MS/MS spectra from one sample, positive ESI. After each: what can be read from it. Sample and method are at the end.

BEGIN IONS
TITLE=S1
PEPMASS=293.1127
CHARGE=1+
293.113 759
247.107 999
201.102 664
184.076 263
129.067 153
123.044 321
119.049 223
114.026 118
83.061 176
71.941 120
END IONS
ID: Likely formula C14H16N2O5 ([M+H]+, ion C14H17N2O5+). Likely class: Carboxylic acids and derivatives. tR 9.7 min. Collision energy 50.
Fragment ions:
m/z 293.113 C14H17N2O5+ (precursor)
m/z 247.107 C13H15N2O3+ (CH2O2 lost)
m/z 201.102 C12H13N2O+ (C2H4O4 lost)
m/z 184.076 C12H10NO+
m/z 129.067 C5H9N2O2+
m/z 123.044 C7H7O2+
m/z 119.049 C8H7O+
m/z 83.061 C4H7N2+

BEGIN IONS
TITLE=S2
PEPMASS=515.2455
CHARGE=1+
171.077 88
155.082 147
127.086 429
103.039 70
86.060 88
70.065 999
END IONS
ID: Composition C21H35N6O9+; not identified further. Another ion of the same compound would help confirm this. tR 10.6 min. Collision energy 50.
Fragment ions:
m/z 171.077 C7H11N2O3+
m/z 155.082 C7H11N2O2+
m/z 127.086 C6H11N2O+
m/z 103.039 C4H7O3+
m/z 86.060 C4H8NO+
m/z 70.065 C4H8N+

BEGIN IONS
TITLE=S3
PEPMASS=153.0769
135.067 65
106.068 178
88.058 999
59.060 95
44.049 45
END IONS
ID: Unknown. tR 11.0 min. Collision energy 50.

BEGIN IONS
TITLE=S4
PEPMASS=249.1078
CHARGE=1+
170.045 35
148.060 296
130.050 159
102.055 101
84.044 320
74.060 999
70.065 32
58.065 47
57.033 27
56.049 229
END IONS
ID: Composition C9H17N2O6+; not identified further. Likely class: Carboxylic acids and derivatives. tR 11.7 min. Collision energy 50.
Fragment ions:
m/z 148.060 C5H10NO4+
m/z 130.050 C5H8NO3+
m/z 102.055 C4H8NO2+
m/z 84.044 C4H6NO+
m/z 74.060 C3H8NO+
m/z 58.065 C3H8N+
m/z 56.049 C3H6N+

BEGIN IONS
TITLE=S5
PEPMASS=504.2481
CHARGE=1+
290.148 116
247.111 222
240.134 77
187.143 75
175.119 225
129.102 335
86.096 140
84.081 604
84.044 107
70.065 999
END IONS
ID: Likely formula C21H37N5O7S ([M+H]+, ion C21H38N5O7S+). Likely class: Polypeptides. tR 12.0 min. Collision energy 50.
Fragment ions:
m/z 240.134 C11H18N3O3+
m/z 175.119 C6H15N4O2+
m/z 129.102 C6H13N2O+
m/z 86.096 C5H12N+
m/z 84.081 C5H10N+
m/z 84.044 C4H6NO+
m/z 70.065 C4H8N+

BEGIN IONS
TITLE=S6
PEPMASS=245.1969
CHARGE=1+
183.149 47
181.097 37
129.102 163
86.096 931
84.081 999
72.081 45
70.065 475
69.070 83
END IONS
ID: Composition C11H25N4O2+; not identified further. tR 12.2 min. Collision energy 50.
Fragment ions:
m/z 183.149 C10H19N2O+ (CH6N2O lost)
m/z 129.102 C6H13N2O+
m/z 86.096 C5H12N+
m/z 84.081 C5H10N+
m/z 72.081 C4H10N+
m/z 70.065 C4H8N+
m/z 69.070 C5H9+

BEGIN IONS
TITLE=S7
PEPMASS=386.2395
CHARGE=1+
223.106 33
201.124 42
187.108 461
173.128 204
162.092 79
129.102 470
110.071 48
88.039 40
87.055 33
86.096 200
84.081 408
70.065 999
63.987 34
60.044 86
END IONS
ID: Likely formula C17H31N5O5 ([M+H]+, ion C17H32N5O5+). Likely class: Polypeptides. tR 12.7 min. Collision energy 50.
Fragment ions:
m/z 201.124 C9H17N2O3+
m/z 187.108 C8H15N2O3+
m/z 173.128 C8H17N2O2+
m/z 162.092 C10H12NO+
m/z 129.102 C6H13N2O+
m/z 110.071 C5H8N3+
m/z 86.096 C5H12N+
m/z 84.081 C5H10N+
m/z 70.065 C4H8N+
m/z 60.044 C2H6NO+
Structure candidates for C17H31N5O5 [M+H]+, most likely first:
CC(NC(=O)C1CCCN1C(=O)C(C)NC(=O)C(N)CCCCN)C(=O)O (in silico) (0.14)
CC(N)C(=O)NC(CCCCN)C(=O)N1CCCC1C(=O)NC(C)C(=O)O (in silico) (0.03)
none of these (0.83)

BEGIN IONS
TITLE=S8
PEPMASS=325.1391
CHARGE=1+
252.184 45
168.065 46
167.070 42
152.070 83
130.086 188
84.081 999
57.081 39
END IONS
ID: Ion formula probably C15H21N2O6+. tR 12.7 min. Collision energy 50.
Fragment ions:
m/z 168.065 C8H10NO3+
m/z 167.070 C9H11O3+
m/z 152.070 C8H10NO2+
m/z 130.086 C6H12NO2+
m/z 84.081 C5H10N+

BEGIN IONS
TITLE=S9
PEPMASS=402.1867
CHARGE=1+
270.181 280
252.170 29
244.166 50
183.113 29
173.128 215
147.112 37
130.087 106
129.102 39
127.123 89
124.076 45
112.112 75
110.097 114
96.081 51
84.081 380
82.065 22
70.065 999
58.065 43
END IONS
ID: Formula C17H27N3O8 ([M+H]+), rings plus double bonds: 6. No structure assigned. tR 12.8 min. Collision energy 50.
Fragment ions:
m/z 270.181 C13H24N3O3+
m/z 244.166 C11H22N3O3+
m/z 173.128 C8H17N2O2+
m/z 130.087 C6H12NO2+
m/z 127.123 C7H15N2+
m/z 124.076 C7H10NO+
m/z 112.112 C7H14N+
m/z 110.097 C7H12N+
m/z 96.081 C6H10N+
m/z 84.081 C5H10N+
m/z 70.065 C4H8N+
m/z 58.065 C3H8N+

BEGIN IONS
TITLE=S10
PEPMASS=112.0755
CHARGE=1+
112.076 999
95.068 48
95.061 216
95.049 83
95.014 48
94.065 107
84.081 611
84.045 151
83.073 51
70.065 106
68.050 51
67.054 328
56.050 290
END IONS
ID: Composition C6H10NO+; not identified further. tR 13.3 min. Collision energy 50.
Fragment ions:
m/z 112.076 C6H10NO+ (precursor)
m/z 95.049 C6H7O+ (NH3 lost)
m/z 94.065 C6H8N+ (H2O lost)
m/z 84.081 C5H10N+ (CO lost)
m/z 84.045 C4H6NO+ (C2H4 lost)
m/z 70.065 C4H8N+ (C2H2O lost)
m/z 68.050 C4H6N+ (C2H4O lost)
m/z 67.054 C5H7+ (CH3NO lost)
m/z 56.050 C3H6N+ (C3H4O lost)

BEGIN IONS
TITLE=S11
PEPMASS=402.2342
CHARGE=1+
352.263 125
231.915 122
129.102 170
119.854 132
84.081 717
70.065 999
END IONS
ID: Composition C17H32N5O6+; not identified further. Another ion of the same compound would help confirm this. tR 13.4 min. Collision energy 50.
Fragment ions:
m/z 129.102 C6H13N2O+
m/z 84.081 C5H10N+
m/z 70.065 C4H8N+

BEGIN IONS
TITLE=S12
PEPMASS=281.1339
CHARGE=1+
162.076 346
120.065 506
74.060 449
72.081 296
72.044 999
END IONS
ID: Ion formula probably C10H21N2O7+. tR 13.7 min. Collision energy 50.
Fragment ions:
m/z 162.076 C6H12NO4+
m/z 120.065 C4H10NO3+
m/z 74.060 C3H8NO+
m/z 72.081 C4H10N+
m/z 72.044 C3H6NO+
Structure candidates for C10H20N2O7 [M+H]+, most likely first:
CC(O)C(N)C(=O)OC1OC(CO)C(O)C(O)C1N (0.15)
CC(O)C(NC1OC(CO)C(O)C(O)C1N)C(=O)O (0.03)
none of these (0.82)

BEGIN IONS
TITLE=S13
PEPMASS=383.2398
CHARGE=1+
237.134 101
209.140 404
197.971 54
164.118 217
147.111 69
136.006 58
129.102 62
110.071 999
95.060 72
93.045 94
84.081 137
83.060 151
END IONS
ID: Likely formula C17H30N6O4 ([M+H]+, ion C17H31N6O4+). Likely class: Polypeptides. tR 14.2 min. Collision energy 50.
Fragment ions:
m/z 237.134 C11H17N4O2+
m/z 209.140 C10H17N4O+
m/z 164.118 C9H14N3+
m/z 129.102 C6H13N2O+
m/z 110.071 C5H8N3+
m/z 95.060 C5H7N2+
m/z 93.045 C5H5N2+
m/z 84.081 C5H10N+
m/z 83.060 C4H7N2+
Structure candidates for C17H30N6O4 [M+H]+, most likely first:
CC(C)C(NC(=O)C(N)Cc1cnc[nH]1)C(=O)NC(CCCCN)C(=O)O (0.49)
none of these (0.51)

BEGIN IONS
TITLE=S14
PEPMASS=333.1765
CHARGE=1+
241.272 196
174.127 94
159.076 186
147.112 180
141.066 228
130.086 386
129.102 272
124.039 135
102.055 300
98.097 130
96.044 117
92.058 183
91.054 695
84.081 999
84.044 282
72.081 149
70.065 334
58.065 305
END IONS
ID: Likely formula C13H24N4O6 ([M+H]+, ion C13H25N4O6+). tR 14.4 min. Collision energy 50.
Fragment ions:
m/z 174.127 C12H16N+
m/z 159.076 C6H11N2O3+
m/z 147.112 C6H15N2O2+
m/z 141.066 C6H9N2O2+
m/z 130.086 C6H12NO2+
m/z 129.102 C6H13N2O+
m/z 124.039 C6H6NO2+
m/z 102.055 C4H8NO2+
m/z 98.097 C6H12N+
m/z 96.044 C5H6NO+
m/z 91.054 C7H7+
m/z 84.081 C5H10N+
m/z 84.044 C4H6NO+
m/z 72.081 C4H10N+
m/z 70.065 C4H8N+
m/z 58.065 C3H8N+

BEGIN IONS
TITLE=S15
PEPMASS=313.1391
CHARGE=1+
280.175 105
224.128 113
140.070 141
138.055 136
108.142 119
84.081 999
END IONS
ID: Composition C14H21N2O6+; not identified further. Likely class: Carboxylic acids and derivatives. tR 14.6 min. Collision energy 50.
Fragment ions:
m/z 224.128 C12H18NO3+ (C2H3NO3 lost)
m/z 140.070 C7H10NO2+
m/z 138.055 C7H8NO2+
m/z 84.081 C5H10N+

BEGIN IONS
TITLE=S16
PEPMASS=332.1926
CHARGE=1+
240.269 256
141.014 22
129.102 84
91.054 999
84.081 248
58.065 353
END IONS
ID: Composition C13H26N5O5+; not identified further. Another ion of the same compound would help confirm this. tR 14.8 min. Collision energy 50.
Fragment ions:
m/z 129.102 C6H13N2O+
m/z 91.054 C7H7+
m/z 84.081 C5H10N+
m/z 58.065 C3H8N+

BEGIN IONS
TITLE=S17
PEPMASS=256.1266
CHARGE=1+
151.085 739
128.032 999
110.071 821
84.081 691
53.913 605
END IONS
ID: Likely formula C9H19N3O4 ([M+Na]+, ion C9H19N3NaO4+). Another ion of the same compound would help confirm this. tR 14.9 min. Collision energy 50.
Fragment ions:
m/z 151.085 C6H12N2NaO+
m/z 128.032 C3H7NNaO3+
m/z 110.071 C5H8N3+
m/z 84.081 C5H10N+

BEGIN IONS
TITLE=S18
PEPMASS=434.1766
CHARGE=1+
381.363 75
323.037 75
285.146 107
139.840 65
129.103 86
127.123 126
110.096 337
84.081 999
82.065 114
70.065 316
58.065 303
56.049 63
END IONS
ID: Level 4: C17H27N3O10 | [M+H]+. tR 15.1 min. Collision energy 50.
Fragment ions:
m/z 285.146 C16H19N3O2+•
m/z 129.103 C6H13N2O+
m/z 127.123 C7H15N2+
m/z 110.096 C7H12N+
m/z 84.081 C5H10N+
m/z 82.065 C5H8N+
m/z 70.065 C4H8N+
m/z 58.065 C3H8N+
m/z 56.049 C3H6N+

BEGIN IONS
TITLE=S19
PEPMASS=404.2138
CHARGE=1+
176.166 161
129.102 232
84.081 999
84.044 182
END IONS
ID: Composition C16H30N5O7+; not identified further. Another ion of the same compound would help confirm this. tR 15.2 min. Collision energy 50.
Fragment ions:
m/z 129.102 C6H13N2O+
m/z 84.081 C5H10N+
m/z 84.044 C4H6NO+

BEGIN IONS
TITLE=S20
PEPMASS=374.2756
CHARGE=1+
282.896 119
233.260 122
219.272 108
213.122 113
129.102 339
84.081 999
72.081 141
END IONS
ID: Likely formula C17H35N5O4 ([M+H]+, ion C17H36N5O4+). Likely class: Polypeptides. tR 17.1 min. Collision energy 50.
Fragment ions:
m/z 213.122 C8H15N5O2+•
m/z 129.102 C6H13N2O+
m/z 84.081 C5H10N+
m/z 72.081 C4H10N+
Structure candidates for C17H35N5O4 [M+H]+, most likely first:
lysylvalyllysine, CC(C)C(NC(=O)C(N)CCCCN)C(=O)NC(CCCCN)C(=O)O (0.61)
none of these (0.39)

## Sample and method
Instrument: Thermo Orbitrap Exploris 240
Run type: pooled QC
This injection: material: Bacterial cells
Data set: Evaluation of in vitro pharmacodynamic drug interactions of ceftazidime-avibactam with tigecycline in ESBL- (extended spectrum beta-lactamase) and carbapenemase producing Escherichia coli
